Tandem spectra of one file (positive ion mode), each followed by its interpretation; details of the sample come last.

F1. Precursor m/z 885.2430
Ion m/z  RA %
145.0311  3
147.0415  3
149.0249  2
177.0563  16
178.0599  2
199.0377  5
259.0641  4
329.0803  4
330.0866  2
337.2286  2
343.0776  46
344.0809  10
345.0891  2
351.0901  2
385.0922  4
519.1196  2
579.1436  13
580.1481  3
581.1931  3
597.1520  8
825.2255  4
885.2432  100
[M+Na]+ of C40H46O21: COc1cc(C=CC(=O)OCC2OC(COC(C)=O)(OC3OC(COC(C)=O)C(OC(C)=O)C(O)C3OC(C)=O)C(OC(=O)C=Cc3ccc(O)c(OC)c3)C2O)ccc1O, or an isomer much like it. (p = 0.93). tR 4.7 min.
Peak assignments: m/z 147.0415 C7H8NaO2+; m/z 149.0249 C8H5O3+; m/z 177.0563 C10H9O3+; m/z 199.0377 C10H8NaO3+; m/z 885.2432 precursor
Candidates for C40H46O21 [M+Na]+, with the chance of each: COc1cc(C=CC(=O)OCC2OC(COC(C)=O)(OC3OC(COC(C)=O)C(OC(C)=O)C(O)C3OC(C)=O)C(OC(=O)C=Cc3ccc(O)c(OC)c3)C2O)ccc1O 0.17; COc1cc(C=CC(=O)OCC2OC(COC(C)=O)(OC3OC(COC(C)=O)C(O)C(OC(C)=O)C3OC(C)=O)C(OC(=O)C=Cc3ccc(O)c(OC)c3)C2O)ccc1O 0.10; COc1cc(C=CC(=O)OCC2OC(COC(C)=O)(OC3OC(COC(C)=O)C(OC(C)=O)C(OC(C)=O)C3O)C(OC(=O)C=Cc3ccc(O)c(OC)c3)C2O)ccc1O 0.06; COc1cc(C=CC(=O)OCC2OC(CO)(OC3OC(COC(C)=O)C(OC(C)=O)C(O)C3OC(C)=O)C(OC(=O)C=Cc3ccc(OC(C)=O)c(OC)c3)C2O)ccc1O (in silico) 0.04; other 0.63

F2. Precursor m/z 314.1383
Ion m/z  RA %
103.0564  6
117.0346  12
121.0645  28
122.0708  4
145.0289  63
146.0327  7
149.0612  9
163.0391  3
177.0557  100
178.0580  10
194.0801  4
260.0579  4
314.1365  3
Level 2: feruloyltyramine | C18H19NO4 | [M+H]+ | COc1cc(C=CC(=O)NCCc2ccc(O)cc2)ccc1O Isomers are not excluded. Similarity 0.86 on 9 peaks. tR 3.7 min.
Peak assignments: m/z 117.0346 C8H5O+ loss of C10H15NO3; m/z 121.0645 C8H9O+ (piece *CCc1ccc(O)cc1); m/z 145.0289 C9H5O2+ loss of C9H15NO2; m/z 149.0612 C9H9O2+ (piece *C=Cc1ccc(O)c(OC)c1); m/z 163.0391 C9H7O3+ caffeoyl acylium; m/z 177.0557 C10H9O3+ feruloyl acylium; m/z 314.1365 precursor

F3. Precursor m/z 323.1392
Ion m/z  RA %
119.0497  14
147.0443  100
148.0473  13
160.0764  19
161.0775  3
Best structure, with high confidence: N-(p-Coumaroyl) serotonin, O=C(C=Cc1ccc(O)cc1)NCCc1c[nH]c2ccc(O)cc12 (C19H18N2O3, [M+H]+). Likely class: Indoles and derivatives. (p = 0.93). tR 3.5 min.
Peak assignments: m/z 119.0497 C8H7O+ (piece *C=Cc1ccc(O)cc1); m/z 147.0443 C9H7O2+ coumaroyl acylium; m/z 160.0764 C10H10NO+ (piece *CCc1c[nH]c2ccc(O)cc12)
Candidates for C19H18N2O3 [M+H]+, with the chance of each: N-(p-Coumaroyl) serotonin, O=C(C=Cc1ccc(O)cc1)NCCc1c[nH]c2ccc(O)cc12 0.93; other 0.07

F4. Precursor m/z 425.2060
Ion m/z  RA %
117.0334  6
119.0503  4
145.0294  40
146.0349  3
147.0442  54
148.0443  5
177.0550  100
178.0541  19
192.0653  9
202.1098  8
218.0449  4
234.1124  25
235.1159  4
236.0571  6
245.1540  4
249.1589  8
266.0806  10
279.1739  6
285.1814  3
Likely formula C24H28N2O5 ([M+H]+, ion C24H29N2O5+). (p = 0.91). tR 3.9 min.
Peak assignments: m/z 117.0334 C8H5O+; m/z 145.0294 C9H5O2+; m/z 147.0442 C9H7O2+; m/z 177.0550 C10H9O3+; m/z 192.0653 C10H10NO3+; m/z 218.0449 C11H8NO4+; m/z 234.1124 C13H16NO3+ loss of C11H13NO2; m/z 236.0571 C11H10NO5+ loss of C13H19N; m/z 266.0806 C16H12NO3+ loss of C8H17NO2; m/z 279.1739 C20H23O+ loss of C4H6N2O4
Candidates for C24H28N2O5 [M+H]+, with the chance of each: COc1cc(C=CC(=O)NCCCCCNC(=O)C=Cc2ccc(O)cc2)ccc1O (in silico) 0.22; other 0.78

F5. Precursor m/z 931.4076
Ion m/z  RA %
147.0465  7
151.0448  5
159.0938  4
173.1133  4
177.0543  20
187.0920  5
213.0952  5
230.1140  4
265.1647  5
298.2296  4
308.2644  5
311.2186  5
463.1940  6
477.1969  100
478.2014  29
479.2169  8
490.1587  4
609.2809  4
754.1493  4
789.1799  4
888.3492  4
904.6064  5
Likely formula C25H30N2O6 ([2M+Na]+, ion C50H60N4NaO12+). This ion alone may not settle the call. (p = 0.93). tR 4.0 min.
Peak assignments: m/z 177.0543 C10H9O3+; m/z 213.0952 C6H14N4NaO3+; m/z 230.1140 C9H16N3O4+

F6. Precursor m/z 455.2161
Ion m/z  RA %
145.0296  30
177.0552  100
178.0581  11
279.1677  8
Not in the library, but it fragments like Diferuloyl putrescine (COc1cc(C=CC(=O)NCCCCNC(=O)C=Cc2ccc(O)c(OC)c2)ccc1O) offset by +14.0157 = +CH2. So [M+H]+ of C25H30N2O6. Most simply one more CH2 (methylated form or homolog), position undetermined. The link is tentative. tR 4.0 min.
Peak assignments: m/z 145.0296 C9H5O2+; m/z 177.0552 C10H9O3+

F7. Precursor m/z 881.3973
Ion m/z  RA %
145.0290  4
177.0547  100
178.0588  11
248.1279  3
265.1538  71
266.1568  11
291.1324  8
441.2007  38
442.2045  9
Ion formula C48H57N4O12+; adduct and structure open. (p = 0.97). tR 3.8 min.
Peak assignments: m/z 145.0290 C9H5O2+; m/z 177.0547 C10H9O3+
Candidates for C24H28N2O6 [2M+H]+, with the chance of each: Diferuloyl putrescine, COc1cc(C=CC(=O)NCCCCNC(=O)C=Cc2ccc(O)c(OC)c2)ccc1O 0.30; other 0.70

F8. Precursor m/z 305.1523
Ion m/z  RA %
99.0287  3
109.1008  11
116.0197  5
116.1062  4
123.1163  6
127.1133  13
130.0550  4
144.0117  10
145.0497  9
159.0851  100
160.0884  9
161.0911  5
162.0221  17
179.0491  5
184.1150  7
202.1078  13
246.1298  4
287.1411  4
Likely formula C13H24N2O4S ([M+H]+, ion C13H25N2O4S+). (p = 0.94). tR 3.3 min.
Peak assignments: m/z 109.1008 C8H13+ loss of C5H12N2O4S; m/z 123.1163 C9H15+ loss of C4H10N2O4S; m/z 144.0117 C5H6NO2S+ loss of C8H19NO2; m/z 145.0497 C6H9O4+ loss of C7H16N2S; m/z 159.0851 C8H15OS+ loss of C5H10N2O3; m/z 162.0221 C5H8NO3S+ loss of C8H17NO; m/z 179.0491 C5H11N2O3S+ loss of C8H14O; m/z 184.1150 C10H18NS+ loss of C3H7NO4; m/z 202.1078 C9H16NO4+ loss of C4H9NS

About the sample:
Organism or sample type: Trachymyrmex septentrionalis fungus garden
Mass spectrometer: maXis
Study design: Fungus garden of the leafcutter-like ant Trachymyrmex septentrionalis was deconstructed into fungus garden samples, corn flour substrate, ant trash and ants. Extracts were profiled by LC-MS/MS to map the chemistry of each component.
Extract: dichloromethane:methanol 2:1
Method: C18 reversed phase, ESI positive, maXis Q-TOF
Material: fungus garden
Study: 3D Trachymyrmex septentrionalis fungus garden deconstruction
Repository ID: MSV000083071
